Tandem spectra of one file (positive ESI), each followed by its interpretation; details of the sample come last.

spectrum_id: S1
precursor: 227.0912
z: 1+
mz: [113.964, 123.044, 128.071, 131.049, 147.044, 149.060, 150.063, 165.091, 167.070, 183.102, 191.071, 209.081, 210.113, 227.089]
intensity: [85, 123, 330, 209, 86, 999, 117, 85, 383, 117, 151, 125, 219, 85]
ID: Ion C11H15O5+, likely [M+H]+ of C11H14O5; structure open. Eluted at 103 s.
Peak formulas, by exact mass: 123.044: C7H7O2+ loss of C4H8O3; 131.049: C9H7O+ loss of C2H8O4; 147.044: C9H7O2+ loss of C2H8O3; 149.060: C9H9O2+ loss of C2H6O3; 165.091: C10H13O2+ loss of CH2O3; 167.070: C9H11O3+ loss of C2H4O2; 183.102: C10H15O3+ loss of CO2; 191.071: C11H11O3+ loss of 2 H2O; 209.081: C11H13O4+ loss of H2O; 227.089: C11H15O5+ precursor
Possible structures for C11H14O5 [M+H]+ (probability): 4-Hydroxy-(3',4'-dihydroxyphenyl)-valeric acid, O=C(O)CCC(O)Cc1ccc(O)c(O)c1: 0.16; Genipin, COC(=O)C1=COC(O)C2C(CO)=CCC12: 0.04; something else: 0.80

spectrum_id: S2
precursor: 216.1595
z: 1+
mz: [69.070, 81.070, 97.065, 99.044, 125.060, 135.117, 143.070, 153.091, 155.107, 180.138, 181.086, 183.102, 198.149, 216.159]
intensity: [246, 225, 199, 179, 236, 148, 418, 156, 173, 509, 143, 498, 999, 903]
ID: Ion C11H22NO3+, likely [M+H]+ of C11H21NO3; structure open. Eluted at 130 s.
Peak formulas, by exact mass: 69.070: C5H9+ loss of C6H13NO3; 81.070: C6H9+ loss of C5H13NO3; 97.065: C6H9O+ loss of C5H13NO2; 99.044: C5H7O2+ loss of C6H15NO; 135.117: C10H15+ loss of CH7NO3; 143.070: C7H11O3+ loss of C4H11N; 153.091: C9H13O2+ loss of C2H9NO; 155.107: C9H15O2+ loss of C2H7NO; 180.138: C11H18NO+ loss of 2 H2O; 198.149: C11H20NO2+ loss of H2O; 216.159: C11H22NO3+ precursor

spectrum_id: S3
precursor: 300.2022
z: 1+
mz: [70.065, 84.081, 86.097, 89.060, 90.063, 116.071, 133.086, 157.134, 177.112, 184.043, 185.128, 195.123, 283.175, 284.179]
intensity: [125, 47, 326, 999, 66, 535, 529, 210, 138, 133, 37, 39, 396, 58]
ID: Ion formula C12H30NO7+; adduct and structure open. Class: Organooxygen compounds. Eluted at 116 s.
Peak formulas, by exact mass: 89.060: C4H9O2+; 133.086: C6H13O3+ loss of C6H17NO4; 283.175: C12H27O7+ loss of NH3

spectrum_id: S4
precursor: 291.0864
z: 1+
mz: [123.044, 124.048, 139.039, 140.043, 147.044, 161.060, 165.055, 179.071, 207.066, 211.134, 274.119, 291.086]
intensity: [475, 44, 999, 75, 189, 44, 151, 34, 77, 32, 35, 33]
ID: [M+H]+, C15H14O6, C1(c2ccc(O)c(O)c2)Oc2cc(O)cc(O)c2CC1O, epicatechin [level 2] The spectrum does not separate it from 3`,4,4`,5,7-Pentahydroxyflavan (Oc1cc(O)c2c(c1)OC(c1ccc(O)c(O)c1)CC2O). Belongs to Phenylpropanoids and polyketides / Flavonoids. Eluted at 123 s.
Peak formulas, by exact mass: 123.044: C7H7O2+ loss of C8H8O4; 139.039: C7H7O3+ loss of C8H8O3; 147.044: C9H7O2+ loss of C6H8O4; 161.060: C10H9O2+ loss of C5H6O4; 165.055: C9H9O3+ loss of C6H6O3; 179.071: C10H11O3+ loss of C5H4O3; 207.066: C11H11O4+ loss of C4H4O2; 291.086: C15H15O6+ precursor

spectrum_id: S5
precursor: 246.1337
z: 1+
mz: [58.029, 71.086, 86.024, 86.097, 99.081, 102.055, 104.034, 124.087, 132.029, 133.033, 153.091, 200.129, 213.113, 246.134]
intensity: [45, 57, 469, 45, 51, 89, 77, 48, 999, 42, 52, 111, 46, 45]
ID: Ion C11H20NO5+, likely [M+H]+ of C11H19NO5; structure open. Class: Carboxylic acids and derivatives. Eluted at 116 s.
Peak formulas, by exact mass: 58.029: C2H4NO+ loss of C9H16O4; 71.086: C5H11+ loss of C6H9NO5; 86.024: C3H4NO2+ loss of C8H16O3; 86.097: C5H12N+ loss of C6H8O5; 99.081: C6H11O+ loss of C5H9NO4; 102.055: C4H8NO2+ loss of C7H12O3; 104.034: C3H6NO3+ loss of C8H14O2; 132.029: C4H6NO4+ loss of C7H14O; 153.091: C9H13O2+ loss of C2H7NO3; 200.129: C10H18NO3+ loss of CH2O2; 246.134: C11H20NO5+ precursor
Possible structures for C11H19NO5 [M+H]+ (probability): CCCCCC(=O)CC(NCC(=O)O)C(=O)O (in silico): 0.21; something else: 0.79

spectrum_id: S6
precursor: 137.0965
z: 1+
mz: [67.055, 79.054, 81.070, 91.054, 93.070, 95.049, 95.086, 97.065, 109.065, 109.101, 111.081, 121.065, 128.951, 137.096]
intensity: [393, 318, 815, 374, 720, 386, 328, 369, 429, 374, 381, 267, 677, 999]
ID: Ion formula C9H13O+; adduct and structure open. Eluted at 107 s.
Peak formulas, by exact mass: 67.055: C5H7+ loss of C4H6O; 79.054: C6H7+ loss of C3H6O; 81.070: C6H9+ loss of C3H4O; 91.054: C7H7+ loss of C2H6O; 93.070: C7H9+ loss of C2H4O; 95.049: C6H7O+ loss of C3H6; 95.086: C7H11+ loss of C2H2O; 97.065: C6H9O+ loss of C3H4; 109.065: C7H9O+ loss of C2H4; 109.101: C8H13+ loss of CO; 111.081: C7H11O+ loss of C2H2; 121.065: C8H9O+ loss of CH4; 137.096: C9H13O+ precursor

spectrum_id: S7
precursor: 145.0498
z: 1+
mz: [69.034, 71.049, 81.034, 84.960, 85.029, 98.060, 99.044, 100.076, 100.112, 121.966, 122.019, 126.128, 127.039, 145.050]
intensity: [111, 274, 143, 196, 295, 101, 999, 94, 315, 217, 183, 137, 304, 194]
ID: Ion formula C6H9O4+; adduct and structure open. Eluted at 91 s.
Peak formulas, by exact mass: 69.034: C4H5O+ loss of C2H4O3; 71.049: C4H7O+ loss of C2H2O3; 81.034: C5H5O+ loss of CH2O2 + H2O; 85.029: C4H5O2+ loss of C2H4O2; 99.044: C5H7O2+ loss of CH2O2; 127.039: C6H7O3+ loss of H2O; 145.050: C6H9O4+ precursor

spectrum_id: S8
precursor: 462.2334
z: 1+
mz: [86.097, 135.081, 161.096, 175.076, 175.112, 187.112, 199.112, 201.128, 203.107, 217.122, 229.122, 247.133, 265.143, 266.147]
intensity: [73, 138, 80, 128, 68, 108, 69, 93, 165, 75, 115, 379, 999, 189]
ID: Ion formula C21H36NO10+; adduct and structure open. Class: Prenol lipids. Eluted at 109 s.
Peak formulas, by exact mass: 135.081: C9H11O+; 161.096: C11H13O+; 175.076: C11H11O2+; 175.112: C12H15O+; 187.112: C13H15O+; 199.112: C14H15O+; 201.128: C14H17O+; 203.107: C13H15O2+; 217.122: C14H17O2+; 229.122: C15H17O2+; 247.133: C15H19O3+; 265.143: C15H21O4+ loss of C6H15NO6

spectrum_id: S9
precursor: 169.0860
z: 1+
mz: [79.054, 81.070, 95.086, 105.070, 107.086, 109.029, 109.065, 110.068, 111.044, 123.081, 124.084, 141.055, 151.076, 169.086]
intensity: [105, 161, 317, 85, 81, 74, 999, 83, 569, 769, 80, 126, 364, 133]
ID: Ion formula C9H13O3+; adduct and structure open. Eluted at 110 s.
Peak formulas, by exact mass: 79.054: C6H7+ loss of C3H6O3; 81.070: C6H9+ loss of C3H4O3; 95.086: C7H11+ loss of C2H2O3; 105.070: C8H9+ loss of CH2O2 + H2O; 107.086: C8H11+ loss of CH2O3; 109.029: C6H5O2+ loss of C3H8O; 109.065: C7H9O+ loss of C2H4O2; 111.044: C6H7O2+ loss of C3H6O; 123.081: C8H11O+ loss of CH2O2; 141.055: C7H9O3+ loss of C2H4; 151.076: C9H11O2+ loss of H2O; 169.086: C9H13O3+ precursor
Possible structures for C9H12O3 [M+H]+ (probability): 3-methyl-2-(3-oxobutyl)-2H-furan-5-one, CC(=O)CCC1OC(=O)C=C1C: 0.18; Epoxyoxophorone, CC1(C)CC(=O)C2OC2(C)C1=O: 0.04; 2-(3-oxobutyl)cyclopentane-1,3-dione, CC(=O)CCC1C(=O)CCC1=O: 0.03; CC(=O)CCC1=C(C)COC1=O (in silico): 0.03; something else: 0.72

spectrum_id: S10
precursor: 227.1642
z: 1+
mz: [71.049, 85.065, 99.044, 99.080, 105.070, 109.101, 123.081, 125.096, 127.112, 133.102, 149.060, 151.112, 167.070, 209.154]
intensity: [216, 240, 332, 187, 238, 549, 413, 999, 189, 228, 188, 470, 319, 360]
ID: Ion formula C13H23O3+; adduct and structure open. Eluted at 112 s.
Peak formulas, by exact mass: 71.049: C4H7O+ loss of C9H16O2; 85.065: C5H9O+ loss of C8H14O2; 99.044: C5H7O2+ loss of C8H16O; 99.080: C6H11O+ loss of C7H12O2; 105.070: C8H9+ loss of C5H14O3; 109.101: C8H13+ loss of C5H10O3; 123.081: C8H11O+ loss of C5H12O2; 125.096: C8H13O+ loss of C5H10O2; 127.112: C8H15O+ loss of C5H8O2; 133.102: C10H13+ loss of C3H10O3; 151.112: C10H15O+ loss of C3H8O2; 209.154: C13H21O2+ loss of H2O

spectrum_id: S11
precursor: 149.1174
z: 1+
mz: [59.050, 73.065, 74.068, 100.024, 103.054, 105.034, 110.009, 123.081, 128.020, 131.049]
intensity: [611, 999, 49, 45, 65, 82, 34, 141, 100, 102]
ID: Ion C7H17O3+, likely [M+H]+ of C7H16O3; structure open. Class: Organooxygen compounds. Eluted at 104 s.
Peak formulas, by exact mass: 59.050: C3H7O+ loss of C4H10O2; 73.065: C4H9O+ loss of C3H8O2

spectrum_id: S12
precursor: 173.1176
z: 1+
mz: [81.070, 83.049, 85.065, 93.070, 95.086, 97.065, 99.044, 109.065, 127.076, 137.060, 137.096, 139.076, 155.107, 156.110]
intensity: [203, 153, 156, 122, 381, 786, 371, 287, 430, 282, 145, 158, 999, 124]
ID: Ion C9H17O3+, likely [M+H]+ of C9H16O3; structure open. Eluted at 94 s.
Peak formulas, by exact mass: 81.070: C6H9+ loss of C3H8O3; 83.049: C5H7O+ loss of C4H10O2; 85.065: C5H9O+ loss of C4H8O2; 93.070: C7H9+ loss of C2H8O3; 95.086: C7H11+ loss of C2H6O3; 97.065: C6H9O+ loss of C3H8O2; 99.044: C5H7O2+ loss of C4H10O; 109.065: C7H9O+ loss of C2H8O2; 127.076: C7H11O2+ loss of C2H6O; 137.096: C9H13O+ loss of 2 H2O; 139.076: C8H11O2+ loss of CH6O; 155.107: C9H15O2+ loss of H2O

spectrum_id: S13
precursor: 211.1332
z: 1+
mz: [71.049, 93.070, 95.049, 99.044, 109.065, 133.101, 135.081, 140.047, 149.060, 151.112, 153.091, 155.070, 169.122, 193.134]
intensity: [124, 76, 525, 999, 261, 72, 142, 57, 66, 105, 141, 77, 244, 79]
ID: Ion formula C12H19O3+; adduct and structure open. May be an in-source fragment. Eluted at 125 s.
Peak formulas, by exact mass: 71.049: C4H7O+ loss of C8H12O2; 93.070: C7H9+ loss of C5H10O3; 95.049: C6H7O+ loss of C6H12O2; 99.044: C5H7O2+ loss of C7H12O; 109.065: C7H9O+ loss of C5H10O2; 133.101: C10H13+ loss of C2H6O3; 135.081: C9H11O+ loss of C3H8O2; 149.060: C9H9O2+ loss of C3H10O; 151.112: C10H15O+ loss of C2H4O2; 153.091: C9H13O2+ loss of C3H6O; 155.070: C8H11O3+ loss of C4H8; 169.122: C10H17O2+ loss of C2H2O

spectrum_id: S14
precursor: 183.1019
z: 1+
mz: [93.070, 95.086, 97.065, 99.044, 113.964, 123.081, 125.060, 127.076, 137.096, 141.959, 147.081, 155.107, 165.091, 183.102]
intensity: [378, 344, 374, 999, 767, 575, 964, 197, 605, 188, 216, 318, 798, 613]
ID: Ion formula C10H15O3+; adduct and structure open. Eluted at 102 s.
Peak formulas, by exact mass: 93.070: C7H9+ loss of C3H6O3; 95.086: C7H11+ loss of C3H4O3; 97.065: C6H9O+ loss of C4H6O2; 99.044: C5H7O2+ loss of C5H8O; 123.081: C8H11O+ loss of C2H4O2; 125.060: C7H9O2+ loss of C3H6O; 127.076: C7H11O2+ loss of C3H4O; 137.096: C9H13O+ loss of CH2O2; 147.081: C10H11O+ loss of 2 H2O; 155.107: C9H15O2+ loss of CO; 165.091: C10H13O2+ loss of H2O; 183.102: C10H15O3+ precursor

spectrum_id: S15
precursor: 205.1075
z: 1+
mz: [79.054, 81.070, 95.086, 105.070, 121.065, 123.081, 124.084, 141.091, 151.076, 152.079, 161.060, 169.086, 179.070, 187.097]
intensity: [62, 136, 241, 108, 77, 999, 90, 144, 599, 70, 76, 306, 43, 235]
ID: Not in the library, but it fragments like Hydroxysebacic acid (O=C(O)CCCCCCC(O)CC(=O)O) offset by -14.0157 = -CH2. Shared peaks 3, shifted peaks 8. Formula C9H16O5, [M+H]+. The formula is firmer than the structure. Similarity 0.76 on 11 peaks. Eluted at 105 s.
Peak formulas, by exact mass: 79.054: C6H7+ loss of C3H10O5; 81.070: C6H9+ loss of C3H8O5; 95.086: C7H11+ loss of C2H6O5; 105.070: C8H9+ loss of CH8O5; 123.081: C8H11O+ loss of CH6O4; 141.091: C8H13O2+ loss of CH2O2 + H2O; 151.076: C9H11O2+ loss of 3 H2O; 169.086: C9H13O3+ loss of 2 H2O; 187.097: C9H15O4+ loss of H2O

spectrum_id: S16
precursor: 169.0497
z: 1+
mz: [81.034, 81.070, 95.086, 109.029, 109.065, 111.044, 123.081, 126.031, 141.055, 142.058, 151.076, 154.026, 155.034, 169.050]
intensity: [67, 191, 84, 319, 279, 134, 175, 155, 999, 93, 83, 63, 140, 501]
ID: Ion C8H9O4+, likely [M+H]+ of C8H8O4; structure open. Eluted at 119 s.
Peak formulas, by exact mass: 81.034: C5H5O+ loss of C3H4O3; 81.070: C6H9+ loss of C2O4; 109.029: C6H5O2+ loss of C2H4O2; 111.044: C6H7O2+ loss of C2H2O2; 126.031: C6H6O3+•; 141.055: C7H9O3+ loss of CO; 155.034: C7H7O4+ loss of CH2; 169.050: C8H9O4+ precursor
Possible structures for C8H8O4 [M+H]+ (probability): 2,6-Dimethoxyquinone, COC1=CC(=O)C=C(OC)C1=O: 0.18; 2,5-Dimethoxy-1,4-benzoquinone, COC1=CC(=O)C(OC)=CC1=O: 0.14; 4,5-dimethoxycyclohexa-3,5-diene-1,2-dione, COC1=CC(=O)C(=O)C=C1OC: 0.05; 3,5-dimethoxycyclohexa-3,5-diene-1,2-dione, COC1=CC(=O)C(=O)C(OC)=C1: 0.04; something else: 0.59

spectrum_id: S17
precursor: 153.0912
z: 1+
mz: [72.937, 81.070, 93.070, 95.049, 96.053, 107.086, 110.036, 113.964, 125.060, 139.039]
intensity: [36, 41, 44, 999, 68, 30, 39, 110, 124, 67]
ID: Ion formula C9H13O2+; adduct and structure open. Eluted at 126 s.
Peak formulas, by exact mass: 81.070: C6H9+ loss of C3H4O2; 93.070: C7H9+ loss of C2H4O2; 95.049: C6H7O+ loss of C3H6O; 125.060: C7H9O2+ loss of C2H4

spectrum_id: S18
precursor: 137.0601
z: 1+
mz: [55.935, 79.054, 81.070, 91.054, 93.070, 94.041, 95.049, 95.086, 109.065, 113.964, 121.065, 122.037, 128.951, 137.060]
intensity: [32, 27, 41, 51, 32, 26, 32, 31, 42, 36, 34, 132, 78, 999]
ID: Ion formula C8H9O2+; adduct and structure open. Eluted at 119 s.
Peak formulas, by exact mass: 79.054: C6H7+ loss of C2H2O2; 81.070: C6H9+ loss of C2O2; 91.054: C7H7+ loss of CH2O2; 93.070: C7H9+ loss of CO2; 94.041: C6H6O+•; 95.049: C6H7O+ loss of C2H2O; 109.065: C7H9O+ loss of CO; 122.037: C7H6O2+•; 137.060: C8H9O2+ precursor

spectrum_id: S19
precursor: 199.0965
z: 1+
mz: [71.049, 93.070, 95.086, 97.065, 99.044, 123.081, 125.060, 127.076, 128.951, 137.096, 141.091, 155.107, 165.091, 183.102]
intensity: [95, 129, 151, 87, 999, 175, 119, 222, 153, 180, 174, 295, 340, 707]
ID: Ion formula C10H15O4+; adduct and structure open. Eluted at 99 s.
Peak formulas, by exact mass: 71.049: C4H7O+ loss of C6H8O3; 93.070: C7H9+ loss of C3H6O4; 95.086: C7H11+ loss of C3H4O4; 97.065: C6H9O+ loss of C4H6O3; 99.044: C5H7O2+ loss of C5H8O2; 123.081: C8H11O+ loss of C2H4O3; 125.060: C7H9O2+ loss of C3H6O2; 127.076: C7H11O2+ loss of C3H4O2; 137.096: C9H13O+ loss of CH2O3; 141.091: C8H13O2+ loss of C2H2O2; 155.107: C9H15O2+ loss of CO2

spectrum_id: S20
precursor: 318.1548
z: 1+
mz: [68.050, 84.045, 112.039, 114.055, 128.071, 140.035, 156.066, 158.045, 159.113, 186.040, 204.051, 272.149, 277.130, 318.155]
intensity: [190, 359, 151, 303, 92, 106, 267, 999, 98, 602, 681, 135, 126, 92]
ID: Ion C14H24NO7+, likely [M+H]+ of C14H23NO7; structure open. Class: Carboxylic acids and derivatives. Eluted at 121 s.
Peak formulas, by exact mass: 68.050: C4H6N+; 84.045: C4H6NO+; 112.039: C5H6NO2+; 114.055: C5H8NO2+; 128.071: C6H10NO2+ loss of C8H14O5; 140.035: C6H6NO3+ loss of C8H18O4; 156.066: C7H10NO3+ loss of C7H14O4; 158.045: C6H8NO4+ loss of C8H16O3; 186.040: C7H8NO5+ loss of C7H16O2; 204.051: C7H10NO6+ loss of C7H14O; 272.149: C13H22NO5+ loss of CH2O2; 318.155: C14H24NO7+ precursor

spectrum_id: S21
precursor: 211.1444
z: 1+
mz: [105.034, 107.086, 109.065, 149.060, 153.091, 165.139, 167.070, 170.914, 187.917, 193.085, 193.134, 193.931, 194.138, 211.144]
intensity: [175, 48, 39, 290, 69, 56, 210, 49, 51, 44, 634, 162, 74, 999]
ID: Ion formula C11H19N2O2+; adduct and structure open. Eluted at 111 s.
Peak formulas, by exact mass: 105.034: C7H5O+ loss of C4H14N2O; 107.086: C8H11+ loss of C3H8N2O2; 109.065: C7H9O+ loss of C4H10N2O; 153.091: C9H13O2+ loss of C2H6N2; 165.139: C10H17N2+ loss of CH2O2; 193.134: C11H17N2O+ loss of H2O; 211.144: C11H19N2O2+ precursor

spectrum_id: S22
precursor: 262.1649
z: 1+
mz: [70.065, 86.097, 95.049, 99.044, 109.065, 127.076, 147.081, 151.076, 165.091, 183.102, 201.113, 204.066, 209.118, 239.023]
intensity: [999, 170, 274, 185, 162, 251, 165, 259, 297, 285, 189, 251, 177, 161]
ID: Ion formula C12H24NO5+; adduct and structure open. Eluted at 90 s.
Peak formulas, by exact mass: 95.049: C6H7O+ loss of C6H17NO4; 99.044: C5H7O2+ loss of C7H17NO3; 109.065: C7H9O+ loss of C5H15NO4; 127.076: C7H11O2+ loss of C5H13NO3; 147.081: C10H11O+ loss of C2H13NO4; 151.076: C9H11O2+ loss of C3H13NO3; 165.091: C10H13O2+ loss of C2H11NO3; 183.102: C10H15O3+ loss of C2H9NO2; 201.113: C10H17O4+ loss of C2H7NO; 209.118: C12H17O3+ loss of 2 H2O + NH3

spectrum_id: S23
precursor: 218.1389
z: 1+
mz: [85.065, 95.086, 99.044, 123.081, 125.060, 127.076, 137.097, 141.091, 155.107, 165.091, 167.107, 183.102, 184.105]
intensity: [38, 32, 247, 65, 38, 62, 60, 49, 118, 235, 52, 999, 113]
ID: Ion C10H20NO4+, likely [M+NH4]+ of C10H16O4; structure open. Eluted at 92 s.
Peak formulas, by exact mass: 99.044: C5H7O2+ loss of C5H13NO2; 123.081: C8H11O+ loss of C2H9NO3; 127.076: C7H11O2+ loss of C3H9NO2; 137.097: C9H13O+ loss of CH7NO3; 141.091: C8H13O2+ loss of C2H7NO2; 155.107: C9H15O2+ loss of CH5NO2; 165.091: C10H13O2+ loss of 2 H2O + NH3; 183.102: C10H15O3+ loss of H2O + NH3
Possible structures for C10H16O4 [M+NH4]+ (probability): 6,9-dioxo-decanoic acid, CC(=O)CCC(=O)CCCCC(=O)O: 0.18; something else: 0.82

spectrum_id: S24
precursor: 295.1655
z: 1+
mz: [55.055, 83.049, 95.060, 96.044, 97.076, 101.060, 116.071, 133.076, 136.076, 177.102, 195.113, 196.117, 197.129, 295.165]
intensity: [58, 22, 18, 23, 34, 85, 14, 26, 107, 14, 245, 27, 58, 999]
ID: Ion formula C15H23N2O4+; adduct and structure open. Eluted at 125 s.
Peak formulas, by exact mass: 55.055: C4H7+; 83.049: C5H7O+; 95.060: C5H7N2+; 96.044: C5H6NO+ loss of C10H17NO3; 97.076: C5H9N2+ loss of C10H14O4; 101.060: C5H9O2+ loss of C10H14N2O2; 116.071: C5H10NO2+ loss of C10H13NO2; 133.076: C8H9N2+ loss of C7H14O4; 136.076: C8H10NO+ loss of C7H13NO3; 177.102: C10H13N2O+ loss of C5H10O3; 195.113: C10H15N2O2+ loss of C5H8O2; 197.129: C10H17N2O2+ loss of C5H6O2; 295.165: C15H23N2O4+ precursor

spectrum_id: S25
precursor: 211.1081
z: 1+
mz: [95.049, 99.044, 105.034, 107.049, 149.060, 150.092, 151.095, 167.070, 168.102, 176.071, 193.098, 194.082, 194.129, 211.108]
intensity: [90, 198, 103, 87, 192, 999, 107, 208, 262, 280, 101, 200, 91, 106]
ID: Ion C10H15N2O3+, likely [M+H]+ of C10H14N2O3; structure open. Eluted at 128 s.
Peak formulas, by exact mass: 95.049: C6H7O+ loss of C4H8N2O2; 99.044: C5H7O2+ loss of C5H8N2O; 105.034: C7H5O+ loss of C3H10N2O2; 107.049: C7H7O+ loss of C3H8N2O2; 149.060: C9H9O2+ loss of CH6N2O; 150.092: C9H12NO+ loss of CH3NO2; 167.070: C9H11O3+ loss of CH4N2; 168.102: C9H14NO2+ loss of HNCO; 176.071: C10H10NO2+ loss of H2O + NH3; 193.098: C10H13N2O2+ loss of H2O; 194.082: C10H12NO3+ loss of NH3; 211.108: C10H15N2O3+ precursor

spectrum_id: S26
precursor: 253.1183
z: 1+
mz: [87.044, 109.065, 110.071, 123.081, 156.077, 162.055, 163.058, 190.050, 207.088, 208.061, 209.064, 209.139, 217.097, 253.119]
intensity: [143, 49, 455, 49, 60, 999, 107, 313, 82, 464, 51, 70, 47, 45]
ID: Ion formula C12H17N2O4+; adduct and structure open. Eluted at 122 s.
Peak formulas, by exact mass: 87.044: C4H7O2+ loss of C8H10N2O2; 109.065: C7H9O+ loss of C5H8N2O3; 123.081: C8H11O+ loss of C4H6N2O3; 162.055: C9H8NO2+ loss of C3H9NO2; 190.050: C10H8NO3+ loss of C2H9NO; 208.061: C10H10NO4+ loss of C2H7N; 217.097: C12H13N2O2+ loss of 2 H2O; 253.119: C12H17N2O4+ precursor

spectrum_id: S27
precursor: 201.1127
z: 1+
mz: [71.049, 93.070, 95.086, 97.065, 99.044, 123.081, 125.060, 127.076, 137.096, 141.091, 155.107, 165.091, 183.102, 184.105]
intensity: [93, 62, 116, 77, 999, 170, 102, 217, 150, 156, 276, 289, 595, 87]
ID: Ion C10H17O4+, likely [M+H]+ of C10H16O4; structure open. Eluted at 99 s.
Peak formulas, by exact mass: 71.049: C4H7O+ loss of C6H10O3; 93.070: C7H9+ loss of C3H8O4; 95.086: C7H11+ loss of C3H6O4; 97.065: C6H9O+ loss of C4H8O3; 99.044: C5H7O2+ loss of C5H10O2; 123.081: C8H11O+ loss of C2H6O3; 125.060: C7H9O2+ loss of C3H8O2; 127.076: C7H11O2+ loss of C3H6O2; 137.096: C9H13O+ loss of CH2O2 + H2O; 141.091: C8H13O2+ loss of C2H4O2; 155.107: C9H15O2+ loss of CH2O2; 165.091: C10H13O2+ loss of 2 H2O; 183.102: C10H15O3+ loss of H2O
Possible structures for C10H16O4 [M+H]+ (probability): 6,9-dioxo-decanoic acid, CC(=O)CCC(=O)CCCCC(=O)O: 0.31; something else: 0.69

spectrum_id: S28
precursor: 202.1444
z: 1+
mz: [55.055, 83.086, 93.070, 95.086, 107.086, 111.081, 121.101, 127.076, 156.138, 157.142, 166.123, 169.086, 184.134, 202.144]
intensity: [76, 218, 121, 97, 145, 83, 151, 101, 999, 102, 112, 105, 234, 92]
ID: Ion formula C10H20NO3+; adduct and structure open. Eluted at 120 s.
Peak formulas, by exact mass: 55.055: C4H7+ loss of C6H13NO3; 83.086: C6H11+ loss of C4H9NO3; 93.070: C7H9+ loss of C3H11NO3; 95.086: C7H11+ loss of C3H9NO3; 107.086: C8H11+ loss of C2H9NO3; 111.081: C7H11O+ loss of C3H9NO2; 121.101: C9H13+ loss of CH7NO3; 127.076: C7H11O2+ loss of C3H9NO; 156.138: C9H18NO+ loss of CH2O2; 166.123: C10H16NO+ loss of 2 H2O; 184.134: C10H18NO2+ loss of H2O; 202.144: C10H20NO3+ precursor

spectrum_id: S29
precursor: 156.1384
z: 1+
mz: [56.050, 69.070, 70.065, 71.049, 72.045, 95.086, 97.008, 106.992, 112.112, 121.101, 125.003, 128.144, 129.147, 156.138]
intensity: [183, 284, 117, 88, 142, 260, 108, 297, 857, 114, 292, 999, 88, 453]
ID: Ion formula C9H18NO+; adduct and structure open. Eluted at 126 s.
Peak formulas, by exact mass: 56.050: C3H6N+ loss of C6H12O; 69.070: C5H9+ loss of C4H9NO; 70.065: C4H8N+ loss of C5H10O; 71.049: C4H7O+ loss of C5H11N; 72.045: C3H6NO+ loss of C6H12; 95.086: C7H11+ loss of C2H7NO; 112.112: C7H14N+ loss of C2H4O; 121.101: C9H13+ loss of H2O + NH3; 128.144: C8H18N+ loss of CO; 156.138: C9H18NO+ precursor

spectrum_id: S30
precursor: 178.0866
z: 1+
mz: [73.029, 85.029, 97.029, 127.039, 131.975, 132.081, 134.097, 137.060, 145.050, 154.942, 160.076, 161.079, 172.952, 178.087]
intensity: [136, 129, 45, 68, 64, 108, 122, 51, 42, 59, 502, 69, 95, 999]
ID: Tentative composition C10H12NO2+. Eluted at 114 s.
Peak formulas, by exact mass: 73.029: C3H5O2+ loss of C7H7N; 85.029: C4H5O2+ loss of C6H7N; 97.029: C5H5O2+ loss of C5H7N; 132.081: C9H10N+ loss of CH2O2; 134.097: C9H12N+ loss of CO2; 137.060: C8H9O2+ loss of C2H3N; 160.076: C10H10NO+ loss of H2O; 178.087: C10H12NO2+ precursor

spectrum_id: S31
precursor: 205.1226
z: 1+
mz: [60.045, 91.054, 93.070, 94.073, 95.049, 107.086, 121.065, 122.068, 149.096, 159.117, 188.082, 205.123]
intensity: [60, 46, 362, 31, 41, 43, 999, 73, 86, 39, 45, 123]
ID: Ion formula C13H17O2+; adduct and structure open. Eluted at 98 s.
Peak formulas, by exact mass: 91.054: C7H7+ loss of C6H10O2; 93.070: C7H9+ loss of C6H8O2; 95.049: C6H7O+ loss of C7H10O; 107.086: C8H11+ loss of C5H6O2; 121.065: C8H9O+ loss of C5H8O; 149.096: C10H13O+ loss of C3H4O; 205.123: C13H17O2+ precursor

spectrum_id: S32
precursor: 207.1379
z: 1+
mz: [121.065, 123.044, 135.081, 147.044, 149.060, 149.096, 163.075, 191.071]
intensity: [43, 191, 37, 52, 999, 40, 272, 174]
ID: Ion formula C13H19O2+; adduct and structure open. Eluted at 91 s.
Peak formulas, by exact mass: 121.065: C8H9O+ loss of C5H10O; 123.044: C7H7O2+ loss of C6H12; 149.060: C9H9O2+ loss of C4H10; 149.096: C10H13O+ loss of C3H6O; 163.075: C10H11O2+ loss of C3H8
Possible structures for C13H18O2 [M+H]+ (probability): 4-hept-6-enylbenzene-1,2-diol, C=CCCCCCc1ccc(O)c(O)c1: 0.10; 5-[(Z)-hept-1-enyl]benzene-1,3-diol, CCCCCC=Cc1cc(O)cc(O)c1: 0.08; something else: 0.82

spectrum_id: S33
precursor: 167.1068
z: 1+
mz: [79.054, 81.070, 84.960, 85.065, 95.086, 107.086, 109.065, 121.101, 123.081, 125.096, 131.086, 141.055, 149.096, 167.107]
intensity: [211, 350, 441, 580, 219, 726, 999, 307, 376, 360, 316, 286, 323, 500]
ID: Ion formula C10H15O2+; adduct and structure open. Eluted at 89 s.
Peak formulas, by exact mass: 79.054: C6H7+ loss of C4H8O2; 81.070: C6H9+ loss of C4H6O2; 85.065: C5H9O+ loss of C5H6O; 95.086: C7H11+ loss of C3H4O2; 107.086: C8H11+ loss of C2H4O2; 109.065: C7H9O+ loss of C3H6O; 121.101: C9H13+ loss of CH2O2; 123.081: C8H11O+ loss of C2H4O; 125.096: C8H13O+ loss of C2H2O; 131.086: C10H11+ loss of 2 H2O; 149.096: C10H13O+ loss of H2O; 167.107: C10H15O2+ precursor

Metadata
Species: Homo sapiens
Acquired on: Q Exactive
Study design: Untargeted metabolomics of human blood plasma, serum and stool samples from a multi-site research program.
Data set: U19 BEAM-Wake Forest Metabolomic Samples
